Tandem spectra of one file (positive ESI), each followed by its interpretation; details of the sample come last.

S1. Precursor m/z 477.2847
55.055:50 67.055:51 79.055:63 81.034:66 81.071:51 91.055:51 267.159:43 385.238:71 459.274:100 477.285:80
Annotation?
Ion formula C27H41O7+; adduct and structure open. CE 27.5.
Peaks: 55.055 C4H7+ | 67.055 C5H7+ | 79.055 C6H7+ | 81.034 C5H5O+ | 81.071 C6H9+ | 91.055 C7H7+ | 267.159 C15H23O4+ | 385.238 C24H33O4+ | 459.274 C27H39O6+ | 477.285 precursor

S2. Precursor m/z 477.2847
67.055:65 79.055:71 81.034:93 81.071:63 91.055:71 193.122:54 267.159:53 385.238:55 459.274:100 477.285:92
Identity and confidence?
Ion formula C27H41O7+; adduct and structure open. CE 27.5.
Peaks: 67.055 C5H7+ | 79.055 C6H7+ | 81.034 C5H5O+ | 81.071 C6H9+ | 91.055 C7H7+ | 193.122 C12H17O2+ | 267.159 C15H23O4+ | 385.238 C24H33O4+ | 459.274 C27H39O6+ | 477.285 precursor

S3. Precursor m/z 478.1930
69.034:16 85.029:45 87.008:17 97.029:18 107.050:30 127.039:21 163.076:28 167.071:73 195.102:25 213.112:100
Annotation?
Likely formula C20H28O12 ([M+NH4]+, ion C20H32NO12+). CE 27.5.
Candidates for C20H28O12 [M+NH4]+, with the chance of each: COc1cc(CCCO)cc(OC)c1OC1OC(COC(=O)CC(=O)O)C(O)C(O)C1O (in silico): 0.13 | none of these: 0.87
Peaks: 69.034 C4H5O+ | 85.029 C4H5O2+ | 87.008 C3H3O3+ | 97.029 C5H5O2+ | 107.050 C7H7O+ | 127.039 C6H7O3+ | 163.076 C10H11O2+ | 167.071 C9H11O3+ | 195.102 C11H15O3+ | 213.112 C11H17O4+

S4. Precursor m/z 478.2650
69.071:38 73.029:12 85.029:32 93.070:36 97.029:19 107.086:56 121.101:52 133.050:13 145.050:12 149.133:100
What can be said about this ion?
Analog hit: [(1S,5R)-6,6-Dimethylbicyclo[3.1.1]hept-2-en-2-yl]methyl 6-O-alpha-L-arabinopyranosyl-beta-D-glucopyranoside | CC1(C)C2CC=C(COC3OC(COC4OCC(O)C(O)C4O)C(O)C(O)C3O)C1C2 | [M+NH4]+ | delta +14.0157 | +CH2. That gives C22H36O10 ([M+NH4]+). Most simply one more CH2 (methylated form or homolog), position undetermined. The scaffold is a hypothesis. CE 27.5.
Peaks: 69.071 C5H9+ | 73.029 C3H5O2+ | 85.029 C4H5O2+ | 93.070 C7H9+ | 97.029 C5H5O2+ | 107.086 C8H11+ | 121.101 C9H13+ | 133.050 C5H9O4+ | 145.050 C6H9O4+ | 149.133 C11H17+

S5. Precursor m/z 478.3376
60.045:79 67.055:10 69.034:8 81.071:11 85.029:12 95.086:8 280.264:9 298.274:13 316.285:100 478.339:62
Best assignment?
Ion formula C24H48NO8+; adduct and structure open. CE 27.5.
Peaks: 60.045 C2H6NO+ | 67.055 C5H7+ | 69.034 C4H5O+ | 81.071 C6H9+ | 85.029 C4H5O2+ | 95.086 C7H11+ | 280.264 C18H34NO+ | 298.274 C18H36NO2+ | 316.285 C18H38NO3+ | 478.339 precursor

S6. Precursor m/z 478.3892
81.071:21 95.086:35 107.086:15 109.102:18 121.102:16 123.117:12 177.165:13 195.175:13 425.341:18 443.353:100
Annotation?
Ion formula C29H52NO4+; adduct and structure open. CE 27.5.
Peaks: 81.071 C6H9+ | 95.086 C7H11+ | 107.086 C8H11+ | 109.102 C8H13+ | 121.102 C9H13+ | 123.117 C9H15+ | 177.165 C13H21+ | 195.175 C13H23O+ | 425.341 C29H45O2+ | 443.353 C29H47O3+

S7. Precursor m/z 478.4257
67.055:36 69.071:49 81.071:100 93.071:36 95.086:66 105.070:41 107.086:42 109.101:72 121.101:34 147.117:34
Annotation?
Likely formula C30H52O3 ([M+NH4]+, ion C30H56NO3+). Class: Prenol lipids. CE 27.5.
Candidates for C30H52O3 [M+NH4]+, with the chance of each: Protopanaxadiol, CC(C)=CCCC(C)(O)C1CCC2(C)C1C(O)CC1C3(C)CCC(O)C(C)(C)C3CCC12C: 0.16 | Cycloartane-3,24,25-triol, CC(CCC(O)C(C)(C)O)C1CCC2(C)C3CCC4C(C)(C)C(O)CCC45CC35CCC12C: 0.06 | CC(=CCCC=C(C)CCC1C2(C)CCC(O2)C1(C)C)CCC=C(C)CCC(O)C(C)(C)O: 0.04 | Panaxadiol, CC1(C)CCCC(C)(C2CCC3(C)C2C(O)CC2C4(C)CCC(O)C(C)(C)C4CCC23C)O1: 0.04 | none of these: 0.70
Peaks: 67.055 C5H7+ | 69.071 C5H9+ | 81.071 C6H9+ | 93.071 C7H9+ | 95.086 C7H11+ | 105.070 C8H9+ | 107.086 C8H11+ | 109.101 C8H13+ | 121.101 C9H13+ | 147.117 C11H15+

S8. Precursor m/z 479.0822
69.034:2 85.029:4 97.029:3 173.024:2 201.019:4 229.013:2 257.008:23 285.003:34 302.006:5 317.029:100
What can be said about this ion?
Ion formula C21H19O13+; adduct and structure open. Class: Tannins. CE 27.5.
Peaks: 85.029 C4H5O2+ | 317.029 C15H9O8+

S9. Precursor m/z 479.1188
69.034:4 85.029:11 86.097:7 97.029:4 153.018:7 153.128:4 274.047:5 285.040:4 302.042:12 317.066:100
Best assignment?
C22H22O12, seen as [M+H]+. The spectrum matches Isorhamnetin-3-O-glucoside, COc1cc(-c2oc3cc(O)cc(O)c3c(=O)c2OC2OC(CO)C(O)C(O)C2O)ccc1O (MSI level 2). No standard was run, so an isomer is possible. Belongs to Flavonoids. CE 27.5.
Peaks: 69.034 C4H5O+ | 85.029 C4H5O2+ | 97.029 C5H5O2+ | 153.018 C7H5O4+ | 285.040 C15H9O6+ | 302.042 C15H10O7+• | 317.066 C16H13O7+

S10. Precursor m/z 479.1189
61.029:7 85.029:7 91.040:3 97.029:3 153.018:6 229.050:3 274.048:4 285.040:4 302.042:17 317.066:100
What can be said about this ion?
Putatively Isorhamnetin-3-O-glucoside (C22H22O12, [M+H]+): COc1cc(-c2oc3cc(O)cc(O)c3c(=O)c2OC2OC(CO)C(O)C(O)C2O)ccc1O Isomers are not excluded. Class: Flavonoids. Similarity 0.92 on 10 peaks. CE 27.5.
Peaks: 85.029 C4H5O2+ | 97.029 C5H5O2+ | 153.018 C7H5O4+ | 229.050 C13H9O4+ | 285.040 C15H9O6+ | 302.042 C15H10O7+• | 317.066 C16H13O7+

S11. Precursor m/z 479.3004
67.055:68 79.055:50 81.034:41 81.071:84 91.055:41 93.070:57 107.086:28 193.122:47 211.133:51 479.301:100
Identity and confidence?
Ion formula C27H43O7+; adduct and structure open. CE 27.5.
Peaks: 67.055 C5H7+ | 79.055 C6H7+ | 81.034 C5H5O+ | 81.071 C6H9+ | 91.055 C7H7+ | 93.070 C7H9+ | 107.086 C8H11+ | 193.122 C12H17O2+ | 211.133 C12H19O3+ | 479.301 precursor

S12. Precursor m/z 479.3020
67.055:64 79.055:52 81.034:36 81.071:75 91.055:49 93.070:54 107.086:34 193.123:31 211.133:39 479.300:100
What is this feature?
Ion formula C27H43O7+; adduct and structure open. CE 27.5.
Peaks: 67.055 C5H7+ | 79.055 C6H7+ | 81.034 C5H5O+ | 81.071 C6H9+ | 91.055 C7H7+ | 93.070 C7H9+ | 107.086 C8H11+ | 193.123 C12H17O2+ | 211.133 C12H19O3+ | 479.300 precursor

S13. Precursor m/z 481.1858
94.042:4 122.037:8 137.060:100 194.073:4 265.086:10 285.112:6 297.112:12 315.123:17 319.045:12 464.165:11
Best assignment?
Ion formula C27H29O8+; adduct and structure open. CE 27.5.
Peaks: 137.060 C8H9O2+ | 265.086 C17H13O3+ | 285.112 C17H17O4+ | 297.112 C18H17O4+ | 315.123 C18H19O5+ | 319.045 C15H11O8+

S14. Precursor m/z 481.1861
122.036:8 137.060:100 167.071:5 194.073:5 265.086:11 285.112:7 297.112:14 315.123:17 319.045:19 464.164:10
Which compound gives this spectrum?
Ion formula C27H29O8+; adduct and structure open. CE 27.5.
Peaks: 137.060 C8H9O2+ | 167.071 C9H11O3+ | 265.086 C17H13O3+ | 285.112 C17H17O4+ | 297.112 C18H17O4+ | 315.123 C18H19O5+ | 319.045 C15H11O8+

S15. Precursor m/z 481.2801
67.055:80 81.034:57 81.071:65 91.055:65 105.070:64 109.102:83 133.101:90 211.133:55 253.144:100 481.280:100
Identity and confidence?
Ion formula C26H41O8+; adduct and structure open. CE 27.5.
Peaks: 67.055 C5H7+ | 81.034 C5H5O+ | 81.071 C6H9+ | 91.055 C7H7+ | 105.070 C8H9+ | 109.102 C8H13+ | 133.101 C10H13+ | 211.133 C12H19O3+ | 253.144 C14H21O4+ | 481.280 precursor

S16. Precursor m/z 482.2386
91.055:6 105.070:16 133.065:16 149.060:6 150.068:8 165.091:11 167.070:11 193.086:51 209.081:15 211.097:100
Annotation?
Likely formula C24H32O9 ([M+NH4]+, ion C24H36NO9+). CE 27.5.
Peaks: 91.055 C7H7+ | 105.070 C8H9+ | 133.065 C9H9O+ | 149.060 C9H9O2+ | 165.091 C10H13O2+ | 167.070 C9H11O3+ | 193.086 C11H13O3+ | 209.081 C11H13O4+ | 211.097 C11H15O4+

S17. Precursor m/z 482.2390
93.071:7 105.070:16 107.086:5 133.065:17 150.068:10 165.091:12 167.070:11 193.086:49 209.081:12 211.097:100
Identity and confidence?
Likely formula C24H32O9 ([M+NH4]+, ion C24H36NO9+). CE 27.5.
Peaks: 93.071 C7H9+ | 105.070 C8H9+ | 107.086 C8H11+ | 133.065 C9H9O+ | 165.091 C10H13O2+ | 167.070 C9H11O3+ | 193.086 C11H13O3+ | 209.081 C11H13O4+ | 211.097 C11H15O4+

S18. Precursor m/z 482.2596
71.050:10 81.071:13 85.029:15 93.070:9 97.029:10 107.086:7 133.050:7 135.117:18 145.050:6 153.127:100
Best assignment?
Likely formula C21H36O11 ([M+NH4]+, ion C21H40NO11+). CE 27.5.
Candidates for C21H36O11 [M+NH4]+, with the chance of each: C=CC1(C)CCC(C(C)(C)OC2OC(COC3OCC(O)(CO)C3O)C(O)C(O)C2O)O1: 0.13 | CC1(C)C2CCC(O)(COC3OC(COC4OCC(O)(CO)C4O)C(O)C(O)C3O)C1C2: 0.04 | CC1(C)OC2(C)CCC1CC2OC1OC(COC2OCC(O)(CO)C2O)C(O)C(O)C1O: 0.04 | Linalool oxide D 3-[apiosyl-(1->6)-glucoside], C=CC1(C)CCC(OC2OC(COC3OCC(O)(CO)C3O)C(O)C(O)C2O)C(C)(C)O1: 0.04 | none of these: 0.75
Peaks: 71.050 C4H7O+ | 81.071 C6H9+ | 85.029 C4H5O2+ | 93.070 C7H9+ | 97.029 C5H5O2+ | 107.086 C8H11+ | 133.050 C5H9O4+ | 135.117 C10H15+ | 145.050 C6H9O4+ | 153.127 C10H17O+

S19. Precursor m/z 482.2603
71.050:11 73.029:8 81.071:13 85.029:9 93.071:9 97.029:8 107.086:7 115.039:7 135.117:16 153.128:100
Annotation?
Likely formula C21H36O11 ([M+NH4]+, ion C21H40NO11+). CE 27.5.
Candidates for C21H36O11 [M+NH4]+, with the chance of each: C=CC1(C)CCC(C(C)(C)OC2OC(COC3OCC(O)(CO)C3O)C(O)C(O)C2O)O1: 0.13 | CC1(C)C2CCC(O)(COC3OC(COC4OCC(O)(CO)C4O)C(O)C(O)C3O)C1C2: 0.04 | CC1(C)OC2(C)CCC1CC2OC1OC(COC2OCC(O)(CO)C2O)C(O)C(O)C1O: 0.04 | Linalool oxide D 3-[apiosyl-(1->6)-glucoside], C=CC1(C)CCC(OC2OC(COC3OCC(O)(CO)C3O)C(O)C(O)C2O)C(C)(C)O1: 0.04 | none of these: 0.75
Peaks: 71.050 C4H7O+ | 73.029 C3H5O2+ | 81.071 C6H9+ | 85.029 C4H5O2+ | 93.071 C7H9+ | 97.029 C5H5O2+ | 107.086 C8H11+ | 115.039 C5H7O3+ | 135.117 C10H15+ | 153.128 C10H17O+

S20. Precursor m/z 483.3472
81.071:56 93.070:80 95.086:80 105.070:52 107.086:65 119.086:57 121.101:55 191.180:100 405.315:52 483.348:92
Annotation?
Level 4: C31H46O4 | [M+H]+. CE 27.5.
Peaks: 81.071 C6H9+ | 93.070 C7H9+ | 95.086 C7H11+ | 105.070 C8H9+ | 107.086 C8H11+ | 119.086 C9H11+ | 121.101 C9H13+ | 191.180 C14H23+ | 405.315 C29H41O+ | 483.348 precursor

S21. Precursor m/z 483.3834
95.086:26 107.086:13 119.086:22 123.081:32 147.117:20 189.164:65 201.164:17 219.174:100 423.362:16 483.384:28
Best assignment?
Likely formula C32H50O3 ([M+H]+, ion C32H51O3+). Class: Prenol lipids. CE 27.5.
Peaks: 95.086 C7H11+ | 107.086 C8H11+ | 119.086 C9H11+ | 123.081 C8H11O+ | 147.117 C11H15+ | 189.164 C14H21+ | 201.164 C15H21+ | 219.174 C15H23O+ | 423.362 C30H47O+ | 483.384 precursor

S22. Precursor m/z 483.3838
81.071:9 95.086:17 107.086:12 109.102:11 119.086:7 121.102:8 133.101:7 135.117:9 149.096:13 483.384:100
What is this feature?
Likely formula C32H50O3 ([M+H]+, ion C32H51O3+). Class: Prenol lipids. CE 27.5.
Peaks: 81.071 C6H9+ | 95.086 C7H11+ | 107.086 C8H11+ | 109.102 C8H13+ | 119.086 C9H11+ | 121.102 C9H13+ | 133.101 C10H13+ | 135.117 C10H15+ | 149.096 C10H13O+ | 483.384 precursor

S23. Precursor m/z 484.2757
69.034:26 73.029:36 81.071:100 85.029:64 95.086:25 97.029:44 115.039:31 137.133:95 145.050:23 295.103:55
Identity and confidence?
Likely formula C21H38O11 ([M+NH4]+, ion C21H42NO11+). CE 27.5.
Peaks: 69.034 C4H5O+ | 73.029 C3H5O2+ | 81.071 C6H9+ | 85.029 C4H5O2+ | 95.086 C7H11+ | 97.029 C5H5O2+ | 115.039 C5H7O3+ | 137.133 C10H17+ | 145.050 C6H9O4+ | 295.103 C11H19O9+

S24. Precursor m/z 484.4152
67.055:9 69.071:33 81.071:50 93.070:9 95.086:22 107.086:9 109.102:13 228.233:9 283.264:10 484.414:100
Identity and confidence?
Ion formula C32H54NO2+; adduct and structure open. CE 27.5.
Peaks: 67.055 C5H7+ | 69.071 C5H9+ | 81.071 C6H9+ | 93.070 C7H9+ | 95.086 C7H11+ | 107.086 C8H11+ | 109.102 C8H13+ | 228.233 C14H30NO+ | 283.264 C18H35O2+ | 484.414 precursor

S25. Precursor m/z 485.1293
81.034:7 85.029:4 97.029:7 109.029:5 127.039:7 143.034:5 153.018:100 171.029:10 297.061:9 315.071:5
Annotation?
Ion formula C21H25O13+; adduct and structure open. Class: Organooxygen compounds. CE 27.5.
Peaks: 81.034 C5H5O+ | 85.029 C4H5O2+ | 97.029 C5H5O2+ | 109.029 C6H5O2+ | 127.039 C6H7O3+ | 143.034 C6H7O4+ | 153.018 C7H5O4+ | 171.029 C7H7O5+ | 297.061 C13H13O8+ | 315.071 C13H15O9+

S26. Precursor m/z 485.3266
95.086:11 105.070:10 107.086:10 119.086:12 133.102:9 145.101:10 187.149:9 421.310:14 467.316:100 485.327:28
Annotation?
Level 3: related to the [M+H-H2O]+ ion of Asiatic Acid, CC1CCC2(C(=O)O)CCC3(C)C(=CCC4C5(C)CC(O)C(O)C(C)(CO)C5CCC43C)C2C1C, with +O -H2 (+13.9793 Da). Ion formula C30H45O5+. Likely change: CH2 oxidized to a carbonyl. The scaffold is a hypothesis. CE 27.5.
Peaks: 95.086 C7H11+ | 105.070 C8H9+ | 107.086 C8H11+ | 119.086 C9H11+ | 133.102 C10H13+ | 145.101 C11H13+ | 187.149 C14H19+ | 421.310 C29H41O2+ | 467.316 C30H43O4+ | 485.327 precursor

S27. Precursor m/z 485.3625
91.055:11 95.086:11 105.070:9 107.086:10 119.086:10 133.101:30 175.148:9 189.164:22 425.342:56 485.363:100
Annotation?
Ion formula C31H49O4+; adduct and structure open. Class: Prenol lipids. CE 27.5.
Peaks: 91.055 C7H7+ | 95.086 C7H11+ | 105.070 C8H9+ | 107.086 C8H11+ | 119.086 C9H11+ | 133.101 C10H13+ | 175.148 C13H19+ | 189.164 C14H21+ | 425.342 C29H45O2+ | 485.363 precursor

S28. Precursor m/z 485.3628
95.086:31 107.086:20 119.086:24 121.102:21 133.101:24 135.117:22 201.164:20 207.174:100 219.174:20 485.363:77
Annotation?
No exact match. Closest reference: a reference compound, COC(=O)C1(C)CCC2(C)CCC3(C)C(=C2C1)CC(=O)C1C2(C)CCC(=O)C(C)(C)C2CCC13C ([M+H]+ 483.3469), shifted by +2.0157 (+H2). Ion C31H49O4+, neutral C31H48O4. Suggests two more hydrogens (a reduced form). Treat the relationship as a lead only. CE 27.5.
Peaks: 95.086 C7H11+ | 107.086 C8H11+ | 119.086 C9H11+ | 121.102 C9H13+ | 133.101 C10H13+ | 135.117 C10H15+ | 201.164 C15H21+ | 207.174 C14H23O+ | 219.174 C15H23O+ | 485.363 precursor

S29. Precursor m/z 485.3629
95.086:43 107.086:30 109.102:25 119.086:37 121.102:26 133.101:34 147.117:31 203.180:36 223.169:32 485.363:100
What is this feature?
Ion formula C31H49O4+; adduct and structure open. Class: Prenol lipids. CE 27.5.
Peaks: 95.086 C7H11+ | 107.086 C8H11+ | 109.102 C8H13+ | 119.086 C9H11+ | 121.102 C9H13+ | 133.101 C10H13+ | 147.117 C11H15+ | 203.180 C15H23+ | 223.169 C14H23O2+ | 485.363 precursor

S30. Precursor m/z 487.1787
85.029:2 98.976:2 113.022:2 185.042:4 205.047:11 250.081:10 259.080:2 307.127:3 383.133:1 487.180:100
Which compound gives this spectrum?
Likely formula C20H32O12 ([M+Na]+, ion C20H32NaO12+). CE 27.5.
Peaks: 85.029 C4H5O2+ | 113.022 C3H6NaO3+ | 185.042 C6H10NaO5+ | 205.047 C9H10NaO4+ | 250.081 C11H15NaO5+• | 259.080 C9H16NaO7+ | 383.133 C16H24NaO9+ | 487.180 precursor

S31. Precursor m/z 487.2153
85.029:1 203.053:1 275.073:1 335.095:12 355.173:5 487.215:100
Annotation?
Likely formula C21H36O11 ([M+Na]+, ion C21H36NaO11+). CE 27.5.
Peaks: 85.029 C4H5O2+ | 203.053 C6H12NaO6+ | 335.095 C11H20NaO10+ | 355.173 C16H28NaO7+ | 487.215 precursor

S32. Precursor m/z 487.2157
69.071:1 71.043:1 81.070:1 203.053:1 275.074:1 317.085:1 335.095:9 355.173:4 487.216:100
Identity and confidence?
Likely formula C21H36O11 ([M+Na]+, ion C21H36NaO11+). CE 27.5.
Peaks: 69.071 C5H9+ | 81.070 C6H9+ | 203.053 C6H12NaO6+ | 275.074 C9H16NaO8+ | 317.085 C11H18NaO9+ | 335.095 C11H20NaO10+ | 355.173 C16H28NaO7+ | 487.216 precursor

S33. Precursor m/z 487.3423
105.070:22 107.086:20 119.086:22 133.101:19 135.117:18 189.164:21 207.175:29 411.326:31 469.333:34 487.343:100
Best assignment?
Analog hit: enoxolone | CC1(C(=O)O)CCC2(C)CCC3(C)C(=CC(=O)C4C5(C)CCC(O)C(C)(C)C5CCC43C)C2C1 | [M+H-H2O]+ | delta +34.0055 | +H2O2. That gives C30H47O5+. The formula is firmer than the structure. CE 27.5.
Peaks: 105.070 C8H9+ | 107.086 C8H11+ | 119.086 C9H11+ | 133.101 C10H13+ | 135.117 C10H15+ | 189.164 C14H21+ | 469.333 C30H45O4+ | 487.343 precursor

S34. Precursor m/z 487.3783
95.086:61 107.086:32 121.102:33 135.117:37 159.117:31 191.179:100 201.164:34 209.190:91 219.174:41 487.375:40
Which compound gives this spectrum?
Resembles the [M+H]+ spectrum of 4,5,9,9,13,20,20-heptamethyl-24-oxahexacyclo[17.3.2.0<1,18>.0<4,17>.0<5,14>.0< 8,13>]tetracos-10-yl acetate (CC(=O)OC1CCC2(C)C(CCC3(C)C2CCC2C4C5OCC4(CCC5(C)C)CCC23C)C1(C)C, m/z 485.3989); the precursor differs by +O -CH2. Ion C31H51O4+, neutral C31H50O4. Treat the relationship as a lead only. CE 27.5.
Peaks: 95.086 C7H11+ | 107.086 C8H11+ | 121.102 C9H13+ | 135.117 C10H15+ | 159.117 C12H15+ | 191.179 C14H23+ | 201.164 C15H21+ | 219.174 C15H23O+ | 487.375 precursor

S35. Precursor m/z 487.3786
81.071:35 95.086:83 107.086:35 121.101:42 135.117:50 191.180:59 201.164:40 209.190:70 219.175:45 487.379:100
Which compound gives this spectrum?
Ion formula C31H51O4+; adduct and structure open. Class: Prenol lipids. CE 27.5.
Peaks: 81.071 C6H9+ | 95.086 C7H11+ | 107.086 C8H11+ | 121.101 C9H13+ | 135.117 C10H15+ | 191.180 C14H23+ | 201.164 C15H21+ | 209.190 C14H25O+ | 219.175 C15H23O+ | 487.379 precursor

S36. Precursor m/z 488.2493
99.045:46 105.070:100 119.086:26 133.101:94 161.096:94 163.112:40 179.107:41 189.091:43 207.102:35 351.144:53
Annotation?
Likely formula C23H34O10 ([M+NH4]+, ion C23H38NO10+). CE 27.5.
Peaks: 99.045 C5H7O2+ | 105.070 C8H9+ | 119.086 C9H11+ | 133.101 C10H13+ | 161.096 C11H13O+ | 163.112 C11H15O+ | 179.107 C11H15O2+ | 189.091 C12H13O2+ | 207.102 C12H15O3+

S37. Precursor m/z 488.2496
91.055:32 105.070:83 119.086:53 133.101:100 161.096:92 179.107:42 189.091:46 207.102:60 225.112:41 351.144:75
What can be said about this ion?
Likely formula C23H34O10 ([M+NH4]+, ion C23H38NO10+). CE 27.5.
Peaks: 91.055 C7H7+ | 105.070 C8H9+ | 119.086 C9H11+ | 133.101 C10H13+ | 161.096 C11H13O+ | 179.107 C11H15O2+ | 189.091 C12H13O2+ | 207.102 C12H15O3+ | 225.112 C12H17O4+

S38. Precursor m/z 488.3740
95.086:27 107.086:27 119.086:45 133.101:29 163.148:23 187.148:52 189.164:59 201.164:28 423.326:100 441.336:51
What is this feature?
Ion formula C30H50NO4+; adduct and structure open. Class: Prenol lipids. CE 27.5.
Peaks: 95.086 C7H11+ | 107.086 C8H11+ | 119.086 C9H11+ | 133.101 C10H13+ | 163.148 C12H19+ | 187.148 C14H19+ | 189.164 C14H21+ | 201.164 C15H21+ | 423.326 C29H43O2+ | 441.336 C29H45O3+

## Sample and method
Species named by the depositors: Camellia sinensis
MS platform: Q Exactive
Study: Reference metabolome of Camellia sinensis, several tissues, redundant spectra removed
